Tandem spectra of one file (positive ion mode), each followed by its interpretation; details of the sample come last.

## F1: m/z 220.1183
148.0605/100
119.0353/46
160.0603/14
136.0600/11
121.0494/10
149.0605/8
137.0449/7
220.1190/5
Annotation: Ion formula C10H14N5O+; adduct and structure open. Confidence 1.00. Eluted at 0.3 min.
Fragment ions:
m/z 220.1190 C10H14N5O+ (precursor)
m/z 160.0603 C7H6N5+ (C3H8O lost)
m/z 148.0605 C6H6N5+ (C4H8O lost)
m/z 137.0449 C5H5N4O+ (C5H9N lost)
m/z 136.0600 C5H6N5+ (C5H8O lost)
m/z 121.0494 C5H5N4+ (C5H9NO lost)
m/z 119.0353 C5H3N4+

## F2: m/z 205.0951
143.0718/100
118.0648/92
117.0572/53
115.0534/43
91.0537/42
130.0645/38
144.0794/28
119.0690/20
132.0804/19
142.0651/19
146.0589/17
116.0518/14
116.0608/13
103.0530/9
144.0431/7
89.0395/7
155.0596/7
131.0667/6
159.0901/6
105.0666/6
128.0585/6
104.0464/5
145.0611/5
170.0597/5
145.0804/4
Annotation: Ion formula C11H13N2O2+; adduct and structure open. Confidence 1.00. Eluted at 2.5 min.
Fragment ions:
m/z 170.0597 C11H8NO+ (H2O + NH3 lost)
m/z 159.0901 C10H11N2+ (CH2O2 lost)
m/z 155.0596 C10H7N2+ (CH6O2 lost)
m/z 146.0589 C9H8NO+ (C2H5NO lost)
m/z 144.0794 C10H10N+ (CH3NO2 lost)
m/z 144.0431 C9H6NO+ (C2H7NO lost)
m/z 143.0718 C10H9N+•
m/z 142.0651 C10H8N+ (CH5NO2 lost)
m/z 132.0804 C9H10N+ (C2H3NO2 lost)
m/z 130.0645 C9H8N+ (C2H5NO2 lost)
m/z 118.0648 C8H8N+ (C3H5NO2 lost)
m/z 117.0572 C8H7N+•
m/z 116.0608 C9H8+•
m/z 115.0534 C9H7+ (C2H6N2O2 lost)
m/z 103.0530 C8H7+
m/z 91.0537 C7H7+

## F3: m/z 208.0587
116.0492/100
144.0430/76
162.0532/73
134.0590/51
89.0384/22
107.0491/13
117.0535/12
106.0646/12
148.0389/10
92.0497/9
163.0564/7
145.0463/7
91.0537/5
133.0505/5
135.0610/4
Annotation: Ion formula C10H10NO4+; adduct and structure open. Confidence 1.00. Eluted at 3.0 min.
Fragment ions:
m/z 162.0532 C9H8NO2+ (CH2O2 lost)
m/z 148.0389 C8H6NO2+ (C2H4O2 lost)
m/z 144.0430 C9H6NO+ (CH2O2 + H2O lost)
m/z 134.0590 C8H8NO+ (C2H2O3 lost)
m/z 116.0492 C8H6N+ (C2H4O4 lost)
m/z 107.0491 C7H7O+
m/z 106.0646 C7H8N+
m/z 92.0497 C6H6N+
m/z 91.0537 C7H7+
m/z 89.0384 C7H5+

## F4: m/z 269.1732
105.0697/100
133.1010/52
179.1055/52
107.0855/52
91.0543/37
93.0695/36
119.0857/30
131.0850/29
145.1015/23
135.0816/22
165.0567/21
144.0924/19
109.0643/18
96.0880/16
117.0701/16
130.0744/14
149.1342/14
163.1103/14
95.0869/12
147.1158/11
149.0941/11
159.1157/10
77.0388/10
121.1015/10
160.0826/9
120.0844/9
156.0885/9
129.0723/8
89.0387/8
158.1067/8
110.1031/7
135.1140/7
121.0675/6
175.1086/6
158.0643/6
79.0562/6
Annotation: Ion formula C15H25O4+; adduct and structure open. Confidence 1.00. Eluted at 3.1 min.
Fragment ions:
m/z 179.1055 C11H15O2+ (C4H10O2 lost)
m/z 163.1103 C11H15O+
m/z 159.1157 C12H15+
m/z 147.1158 C11H15+
m/z 145.1015 C11H13+
m/z 144.0924 C11H12+•
m/z 133.1010 C10H13+
m/z 131.0850 C10H11+
m/z 121.1015 C9H13+
m/z 119.0857 C9H11+
m/z 117.0701 C9H9+
m/z 109.0643 C7H9O+
m/z 107.0855 C8H11+
m/z 105.0697 C8H9+
m/z 93.0695 C7H9+
m/z 91.0543 C7H7+
m/z 89.0387 C7H5+
m/z 77.0388 C6H5+

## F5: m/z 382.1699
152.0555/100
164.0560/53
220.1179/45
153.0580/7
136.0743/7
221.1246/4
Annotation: C16H24N5O6+; most likely C16H23N5O6 as [M+H]+. No structure assigned. Confidence 0.93. Eluted at 3.2 min.
Fragment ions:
m/z 220.1179 C10H14N5O+
m/z 164.0560 C6H6N5O+
m/z 136.0743 C8H10NO+

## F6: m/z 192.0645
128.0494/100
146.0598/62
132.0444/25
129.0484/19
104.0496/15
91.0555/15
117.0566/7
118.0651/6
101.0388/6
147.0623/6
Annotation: (2-oxo-2,3-dihydro-1H-indol-3-yl)acetic acid, C10H9NO3, [M+H]+, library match (level 2). SMILES C(C(=O)O)C1C(=O)Nc2ccccc21 Alternative with the same formula: 2-oxo-1,2,3,4-tetrahydroquinoline-4-carboxylic acid (O=C1CC(C(=O)O)c2ccccc2N1). Eluted at 3.3 min.
Fragment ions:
m/z 146.0598 C9H8NO+ (CH2O2 lost)
m/z 132.0444 C8H6NO+ (C2H4O2 lost)
m/z 128.0494 C9H6N+ (CH2O2 + H2O lost)
m/z 118.0651 C8H8N+ (C2H2O3 lost)
m/z 104.0496 C7H6N+ (C3H4O3 lost)
m/z 101.0388 C8H5+ (C2H5NO3 lost)

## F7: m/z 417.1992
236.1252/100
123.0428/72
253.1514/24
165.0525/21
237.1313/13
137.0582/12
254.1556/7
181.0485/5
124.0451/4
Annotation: C22H29N2O6+; most likely C22H28N2O6 as [M+H]+. No structure assigned. Confidence 0.93. Eluted at 3.4 min.
Candidates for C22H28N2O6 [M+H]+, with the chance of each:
O=C(CCc1ccc(O)c(O)c1)NCCCCNC(=O)CCc1ccc(O)c(O)c1 (in silico) 21%
O=C(CCc1ccc(O)cc1O)NCCCCNC(=O)CCc1ccc(O)cc1O 4%
not listed 75%
Fragment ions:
m/z 236.1252 C13H18NO3+
m/z 181.0485 C9H9O4+
m/z 137.0582 C8H9O2+
m/z 123.0428 C7H7O2+

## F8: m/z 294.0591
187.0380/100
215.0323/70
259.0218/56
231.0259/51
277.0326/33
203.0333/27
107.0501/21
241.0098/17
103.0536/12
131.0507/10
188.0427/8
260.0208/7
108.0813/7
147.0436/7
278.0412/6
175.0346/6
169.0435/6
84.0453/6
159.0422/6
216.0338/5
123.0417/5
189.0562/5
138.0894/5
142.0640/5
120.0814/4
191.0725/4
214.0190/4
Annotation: C13H12NO7+; most likely C13H8O7 as [M+NH4]+. No structure assigned. Confidence 0.96. Eluted at 3.4 min.
Fragment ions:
m/z 277.0326 C13H9O7+ (NH3 lost)
m/z 259.0218 C13H7O6+ (H2O + NH3 lost)
m/z 215.0323 C12H7O4+ (CH5NO3 lost)
m/z 203.0333 C11H7O4+ (C2H5NO3 lost)
m/z 187.0380 C11H7O3+
m/z 159.0422 C10H7O2+
m/z 147.0436 C9H7O2+
m/z 103.0536 C8H7+

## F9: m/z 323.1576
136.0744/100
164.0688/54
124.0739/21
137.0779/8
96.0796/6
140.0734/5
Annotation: Ion formula C16H23N2O5+; adduct and structure open. Confidence 0.98. Eluted at 3.5 min.
Fragment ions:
m/z 164.0688 C9H10NO2+
m/z 136.0744 C8H10NO+
m/z 96.0796 C6H10N+

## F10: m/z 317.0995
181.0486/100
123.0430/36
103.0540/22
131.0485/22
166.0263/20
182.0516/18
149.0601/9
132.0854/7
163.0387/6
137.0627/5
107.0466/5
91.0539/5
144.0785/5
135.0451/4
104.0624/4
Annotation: C17H17O6+; most likely C17H16O6 as [M+H]+. No structure assigned. Confidence 0.95. Eluted at 3.5 min.
Fragment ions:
m/z 181.0486 C9H9O4+
m/z 166.0263 C8H6O4+•
m/z 163.0387 C9H7O3+
m/z 131.0485 C9H7O+
m/z 123.0430 C7H7O2+
m/z 103.0540 C8H7+
m/z 91.0539 C7H7+

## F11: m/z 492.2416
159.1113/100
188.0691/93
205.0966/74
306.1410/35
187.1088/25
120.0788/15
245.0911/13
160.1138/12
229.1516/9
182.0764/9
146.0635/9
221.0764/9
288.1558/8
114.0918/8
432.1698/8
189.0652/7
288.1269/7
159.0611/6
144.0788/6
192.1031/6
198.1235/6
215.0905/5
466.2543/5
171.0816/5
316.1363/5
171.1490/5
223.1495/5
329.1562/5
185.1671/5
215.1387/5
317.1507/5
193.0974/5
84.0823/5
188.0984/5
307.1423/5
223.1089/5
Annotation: C23H34N5O7+; most likely C23H33N5O7 as [M+H]+. No structure assigned. Confidence 0.93. Eluted at 3.5 min.
Candidates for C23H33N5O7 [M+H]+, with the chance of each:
CC(C)C(NC(=O)C(N)CO)C(=O)NC(C(=O)NC(Cc1c[nH]c2ccccc12)C(=O)O)C(C)O (in silico) 21%
not listed 79%
Fragment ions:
m/z 316.1363 C14H22NO7+
m/z 288.1269 C10H18N5O5+
m/z 245.0911 C13H13N2O3+
m/z 221.0764 C7H13N2O6+
m/z 215.1387 C10H19N2O3+
m/z 205.0966 C11H13N2O2+
m/z 198.1235 C9H16N3O2+
m/z 193.0974 C10H13N2O2+
m/z 189.0652 C10H9N2O2+
m/z 188.0691 C11H10NO2+
m/z 187.1088 C11H13N3+•
m/z 182.0764 C4H12N3O5+
m/z 171.1490 C9H19N2O+
m/z 159.1113 C7H15N2O2+
m/z 114.0918 C6H12NO+

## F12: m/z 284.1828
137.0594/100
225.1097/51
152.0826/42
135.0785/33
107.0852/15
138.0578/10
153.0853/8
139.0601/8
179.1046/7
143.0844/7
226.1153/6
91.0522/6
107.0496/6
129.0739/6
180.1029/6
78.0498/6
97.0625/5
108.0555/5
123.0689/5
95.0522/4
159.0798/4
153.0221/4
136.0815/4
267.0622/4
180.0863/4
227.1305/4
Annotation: Ion formula C15H26NO4+; adduct and structure open. Confidence 1.00. Eluted at 3.5 min.
Fragment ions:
m/z 225.1097 C12H17O4+ (C3H9N lost)
m/z 179.1046 C11H15O2+
m/z 152.0826 C9H12O2+•
m/z 143.0844 C11H11+
m/z 137.0594 C8H9O2+
m/z 107.0852 C8H11+
m/z 107.0496 C7H7O+

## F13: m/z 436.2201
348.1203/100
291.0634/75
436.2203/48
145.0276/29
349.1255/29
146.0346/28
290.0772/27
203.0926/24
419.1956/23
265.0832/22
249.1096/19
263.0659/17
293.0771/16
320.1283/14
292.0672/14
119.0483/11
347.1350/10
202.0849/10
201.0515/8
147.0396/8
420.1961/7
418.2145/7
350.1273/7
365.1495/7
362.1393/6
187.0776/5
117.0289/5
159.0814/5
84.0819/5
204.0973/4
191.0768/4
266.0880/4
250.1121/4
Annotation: C25H30N3O4+; most likely C25H29N3O4 as [M+H]+. No structure assigned. Confidence 0.96. Eluted at 3.6 min.
Candidates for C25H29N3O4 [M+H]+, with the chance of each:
Cadabicine, O=C1C=Cc2ccc(O)c(c2)Oc2ccc(cc2)C=CC(=O)NCCCNCCCCN1 28%
O=C1C=Cc2ccc(cc2)Oc2cc(ccc2O)C=CC(=O)NCCCNCCCCN1 (in silico) 8%
not listed 64%
Fragment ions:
m/z 436.2203 C25H30N3O4+ (precursor)
m/z 419.1956 C25H27N2O4+ (NH3 lost)
m/z 365.1495 C21H21N2O4+ (C4H9N lost)
m/z 348.1203 C21H18NO4+ (C4H12N2 lost)
m/z 347.1350 C21H19N2O3+ (C4H11NO lost)
m/z 320.1283 C20H18NO3+
m/z 293.0771 C16H11N3O3+•
m/z 291.0634 C18H11O4+
m/z 263.0659 C15H9N3O2+•
m/z 203.0926 C12H13NO2+•
m/z 202.0849 C12H12NO2+
m/z 146.0346 C7H4N3O+
m/z 145.0276 C9H5O2+
m/z 119.0483 C8H7O+
m/z 117.0289 C3H5N2O3+

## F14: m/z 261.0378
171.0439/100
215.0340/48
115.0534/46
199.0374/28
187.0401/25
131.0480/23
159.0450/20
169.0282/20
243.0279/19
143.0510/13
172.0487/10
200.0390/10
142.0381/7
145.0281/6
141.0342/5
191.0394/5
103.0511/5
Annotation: C13H9O6+; most likely C13H8O6 as [M+H]+. No structure assigned. Confidence 0.90. Eluted at 3.7 min.
Candidates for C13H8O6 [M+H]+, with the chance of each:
Urolithin D, O=c1oc2c(O)c(O)ccc2c2cc(O)c(O)cc12 36%
6-(2-carboxyethenyl)-4-oxochromene-2-carboxylic acid, O=C(O)C=Cc1ccc2oc(C(=O)O)cc(=O)c2c1 3%
not listed 61%
Fragment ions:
m/z 243.0279 C13H7O5+ (H2O lost)
m/z 215.0340 C12H7O4+ (CH2O2 lost)
m/z 199.0374 C12H7O3+ (CH2O3 lost)
m/z 171.0439 C11H7O2+ (C2H2O4 lost)
m/z 145.0281 C9H5O2+
m/z 131.0480 C9H7O+
m/z 115.0534 C9H7+

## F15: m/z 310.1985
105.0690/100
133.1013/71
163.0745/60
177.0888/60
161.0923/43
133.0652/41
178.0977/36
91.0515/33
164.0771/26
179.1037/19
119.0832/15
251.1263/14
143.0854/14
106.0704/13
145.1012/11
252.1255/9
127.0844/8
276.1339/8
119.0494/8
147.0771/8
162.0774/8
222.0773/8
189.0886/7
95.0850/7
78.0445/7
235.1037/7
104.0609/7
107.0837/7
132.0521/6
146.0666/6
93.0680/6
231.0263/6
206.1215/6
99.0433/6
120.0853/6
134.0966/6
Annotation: Ion formula C17H28NO4+; adduct and structure open. Confidence 0.95. Eluted at 4.0 min.
Fragment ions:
m/z 251.1263 C14H19O4+ (C3H9N lost)
m/z 178.0977 C11H14O2+•
m/z 177.0888 C11H13O2+
m/z 163.0745 C10H11O2+
m/z 145.1012 C11H13+
m/z 143.0854 C11H11+
m/z 134.0966 C9H12N+
m/z 133.1013 C10H13+
m/z 133.0652 C9H9O+
m/z 119.0494 C8H7O+
m/z 105.0690 C8H9+
m/z 99.0433 C5H7O2+
m/z 95.0850 C7H11+

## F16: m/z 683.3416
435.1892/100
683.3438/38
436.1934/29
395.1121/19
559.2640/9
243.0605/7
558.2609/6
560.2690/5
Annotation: Ion C37H44FN8O4+; neutral C37H43FN8O4, RDBE 20; structure open. Eluted at 4.5 min.
Fragment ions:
m/z 683.3438 C37H44FN8O4+ (precursor)
m/z 559.2640 C35H35N4O3+

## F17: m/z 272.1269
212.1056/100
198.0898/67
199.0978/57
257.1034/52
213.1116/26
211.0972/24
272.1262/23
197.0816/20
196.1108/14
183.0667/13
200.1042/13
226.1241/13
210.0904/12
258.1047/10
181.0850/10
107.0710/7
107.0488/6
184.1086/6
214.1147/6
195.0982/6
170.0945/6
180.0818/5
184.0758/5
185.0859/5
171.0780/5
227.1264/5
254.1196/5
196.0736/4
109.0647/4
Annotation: Ion formula C16H18NO3+; adduct and structure open. Confidence 1.00. Eluted at 4.7 min.
Fragment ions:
m/z 272.1262 C16H18NO3+ (precursor)
m/z 257.1034 C15H15NO3+•
m/z 212.1056 C14H14NO+ (C2H4O2 lost)
m/z 211.0972 C14H13NO+•
m/z 210.0904 C14H12NO+ (C2H6O2 lost)
m/z 199.0978 C13H13NO+•
m/z 198.0898 C13H12NO+ (C3H6O2 lost)
m/z 197.0816 C13H11NO+•
m/z 196.1108 C14H14N+ (C2H4O3 lost)
m/z 196.0736 C13H10NO+ (C3H8O2 lost)
m/z 184.0758 C12H10NO+ (C4H8O2 lost)
m/z 183.0667 C12H9NO+•
m/z 181.0850 C10H13O3+ (C6H5N lost)
m/z 170.0945 C12H12N+
m/z 109.0647 C7H9O+
m/z 107.0488 C7H7O+

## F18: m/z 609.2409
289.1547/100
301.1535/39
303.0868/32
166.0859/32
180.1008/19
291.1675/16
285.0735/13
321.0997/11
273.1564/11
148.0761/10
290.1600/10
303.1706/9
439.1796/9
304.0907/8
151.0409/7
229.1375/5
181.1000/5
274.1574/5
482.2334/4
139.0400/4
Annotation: Ion C33H35F2N2O7+; neutral C33H34F2N2O7, RDBE 17; structure open. Eluted at 5.1 min.
Fragment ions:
m/z 303.0868 C13H16FO7+
m/z 291.1675 C16H23N2O3+
m/z 181.1000 C14H13+
m/z 148.0761 C6H11FNO2+
m/z 139.0400 C4H8FO4+

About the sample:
Organisms in the study include: Homo sapiens, Bacteria
MS platform: Orbitrap Fusion
Preparation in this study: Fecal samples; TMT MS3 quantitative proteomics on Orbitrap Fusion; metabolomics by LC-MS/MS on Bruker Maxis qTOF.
Project: UC Severity Multiomics MSV000082094
